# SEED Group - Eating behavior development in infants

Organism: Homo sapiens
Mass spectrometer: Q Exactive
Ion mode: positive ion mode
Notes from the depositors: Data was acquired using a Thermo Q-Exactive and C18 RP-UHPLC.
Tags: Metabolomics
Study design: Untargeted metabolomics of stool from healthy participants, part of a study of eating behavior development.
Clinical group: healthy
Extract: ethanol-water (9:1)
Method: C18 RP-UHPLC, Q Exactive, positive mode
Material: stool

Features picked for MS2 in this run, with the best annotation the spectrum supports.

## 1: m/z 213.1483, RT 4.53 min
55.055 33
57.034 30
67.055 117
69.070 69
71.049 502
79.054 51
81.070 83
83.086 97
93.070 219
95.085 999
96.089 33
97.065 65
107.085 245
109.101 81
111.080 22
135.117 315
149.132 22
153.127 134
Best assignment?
Composition C12H21O3+; not identified further. Confidence 1.00.
Peak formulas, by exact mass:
153.127: C10H17O+ loss of C2H4O2
135.117: C10H15+ loss of C2H6O3
109.101: C8H13+ loss of C4H8O3
107.085: C8H11+ loss of C4H10O3
97.065: C6H9O+ loss of C6H12O2
95.085: C7H11+ loss of C5H10O3
93.070: C7H9+ loss of C5H12O3
83.086: C6H11+ loss of C6H10O3
81.070: C6H9+ loss of C6H12O3
79.054: C6H7+ loss of C6H14O3
71.049: C4H7O+ loss of C8H14O2
69.070: C5H9+ loss of C7H12O3
67.055: C5H7+ loss of C7H14O3

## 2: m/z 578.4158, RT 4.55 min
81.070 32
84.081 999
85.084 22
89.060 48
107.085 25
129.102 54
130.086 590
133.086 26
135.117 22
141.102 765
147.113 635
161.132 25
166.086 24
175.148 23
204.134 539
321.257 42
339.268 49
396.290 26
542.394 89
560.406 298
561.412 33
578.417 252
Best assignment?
Likely formula C32H55N3O6 ([M+H]+, ion C32H56N3O6+). Class: Steroids and steroid derivatives. Confidence 0.98.
Peak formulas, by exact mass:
578.417: C32H56N3O6+ precursor
560.406: C32H54N3O5+ loss of H2O
542.394: C32H52N3O4+ loss of 2 H2O
339.268: C24H35O+
204.134: C8H18N3O3+
147.113: C6H15N2O2+
141.102: C7H13N2O+
130.086: C6H12NO2+
129.102: C6H13N2O+
84.081: C5H10N+
Ranked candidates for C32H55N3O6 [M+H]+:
CC(CCC(=O)NCC(=O)O)C1CCC2C3C(O)CC4CC(NC(CCCCN)C(=O)O)CCC4(C)C3CCC12C, p=10%
CC(CCC(=O)NCC(=O)O)C1CCC2C3C(O)CC4CC(NCCCCC(N)C(=O)O)CCC4(C)C3CCC12C, p=6%
CC(CCC(=O)NCC(=O)NC(CCCCN)C(=O)O)C1CCC2C3CC(O)C4CC(O)CCC4(C)C3CCC12C (in silico), p=3%
not listed, p=81%

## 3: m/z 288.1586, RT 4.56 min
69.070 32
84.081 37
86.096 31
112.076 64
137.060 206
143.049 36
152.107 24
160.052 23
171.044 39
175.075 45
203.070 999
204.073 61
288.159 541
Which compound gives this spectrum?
Composition C17H22NO3+; not identified further. Class: Phenols. Confidence 1.00.
Peak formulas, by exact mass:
288.159: C17H22NO3+ precursor
203.070: C12H11O3+ loss of C5H11N
175.075: C11H11O2+ loss of C6H11NO
137.060: C8H9O2+ loss of C9H13NO
112.076: C6H10NO+ loss of C11H12O2

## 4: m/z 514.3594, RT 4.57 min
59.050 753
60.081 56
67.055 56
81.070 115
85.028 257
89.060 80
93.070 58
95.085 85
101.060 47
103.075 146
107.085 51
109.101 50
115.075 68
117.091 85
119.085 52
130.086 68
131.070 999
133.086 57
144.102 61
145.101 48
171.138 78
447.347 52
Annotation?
Likely formula C24H48O10 ([M+NH4]+, ion C24H52NO10+). Confidence 0.90.
Peak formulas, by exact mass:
171.138: C10H19O2+
145.101: C11H13+
133.086: C6H13O3+
131.070: C6H11O3+
119.085: C9H11+
117.091: C6H13O2+
115.075: C6H11O2+
109.101: C8H13+
107.085: C8H11+
103.075: C5H11O2+
101.060: C5H9O2+
95.085: C7H11+
93.070: C7H9+
89.060: C4H9O2+
85.028: C4H5O2+
81.070: C6H9+
67.055: C5H7+
59.050: C3H7O+
Ranked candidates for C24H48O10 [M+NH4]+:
CC(O)COC(C)COC(C)COC(C)C(=O)OC(C)COC(C)COC(C)COC(C)CO, p=6%
CC(O)COC(C)COC(C)COC(C)COC(C)COC(C)COC(C)COC(C)C(=O)O (in silico), p=5%
CC(O)COC(C)COC(C)COC(C)COC(C)COC(C)COC(C)COCCC(=O)O, p=4%
not listed, p=85%

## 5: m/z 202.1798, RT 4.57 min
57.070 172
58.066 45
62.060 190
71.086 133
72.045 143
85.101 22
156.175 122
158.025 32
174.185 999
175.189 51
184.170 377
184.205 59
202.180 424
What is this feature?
Likely formula C11H23NO2 ([M+H]+, ion C11H24NO2+). Class: Carboxylic acids and derivatives. Confidence 0.99.
Peak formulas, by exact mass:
202.180: C11H24NO2+ precursor
184.170: C11H22NO+ loss of H2O
174.185: C10H24NO+ loss of CO
156.175: C10H22N+ loss of CH2O2
72.045: C3H6NO+ loss of C8H18O
71.086: C5H11+ loss of C6H13NO2
62.060: C2H8NO+ loss of C9H16O
58.066: C3H8N+ loss of C8H16O2
57.070: C4H9+ loss of C7H15NO2
Ranked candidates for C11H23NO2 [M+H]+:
CCCCCCCCN(C=O)CCO (in silico), p=19%
not listed, p=81%

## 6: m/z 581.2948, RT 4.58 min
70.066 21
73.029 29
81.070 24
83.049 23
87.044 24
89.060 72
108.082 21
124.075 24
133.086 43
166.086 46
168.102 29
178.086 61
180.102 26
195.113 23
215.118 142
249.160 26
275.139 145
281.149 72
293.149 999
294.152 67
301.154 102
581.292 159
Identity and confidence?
Unassigned.

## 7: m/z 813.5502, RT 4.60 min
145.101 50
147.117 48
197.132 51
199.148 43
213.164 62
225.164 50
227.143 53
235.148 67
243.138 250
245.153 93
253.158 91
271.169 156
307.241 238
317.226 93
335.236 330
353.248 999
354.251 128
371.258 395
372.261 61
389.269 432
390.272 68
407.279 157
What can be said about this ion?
Composition C48H77O10+; not identified further. Class: Steroids and steroid derivatives. Confidence 1.00.
Peak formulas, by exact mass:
407.279: C24H39O5+
389.269: C24H37O4+
371.258: C24H35O3+
353.248: C24H33O2+
335.236: C24H31O+
317.226: C24H29+
307.241: C23H31+
271.169: C18H23O2+
253.158: C18H21O+
245.153: C16H21O2+
243.138: C16H19O2+
235.148: C18H19+
227.143: C16H19O+
225.164: C17H21+
213.164: C16H21+
199.148: C15H19+
197.132: C15H17+
147.117: C11H15+
145.101: C11H13+

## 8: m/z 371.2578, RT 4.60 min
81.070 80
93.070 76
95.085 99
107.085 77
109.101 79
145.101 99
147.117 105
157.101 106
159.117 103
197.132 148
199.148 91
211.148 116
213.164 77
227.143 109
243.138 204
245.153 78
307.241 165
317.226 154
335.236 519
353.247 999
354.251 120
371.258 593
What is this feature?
Composition C24H35O3+; not identified further. Class: Steroids and steroid derivatives. Confidence 1.00.
Peak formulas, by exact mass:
371.258: C24H35O3+ precursor
353.247: C24H33O2+ loss of H2O
335.236: C24H31O+ loss of 2 H2O
317.226: C24H29+ loss of 3 H2O
307.241: C23H31+ loss of CH2O2 + H2O
245.153: C16H21O2+ loss of C8H14O
243.138: C16H19O2+ loss of C8H16O
227.143: C16H19O+ loss of C8H16O2
213.164: C16H21+ loss of C8H14O3
211.148: C16H19+ loss of C8H16O3
199.148: C15H19+ loss of C9H16O3
197.132: C15H17+ loss of C9H18O3
159.117: C12H15+
157.101: C12H13+
147.117: C11H15+
145.101: C11H13+
109.101: C8H13+
107.085: C8H11+
95.085: C7H11+
93.070: C7H9+
81.070: C6H9+
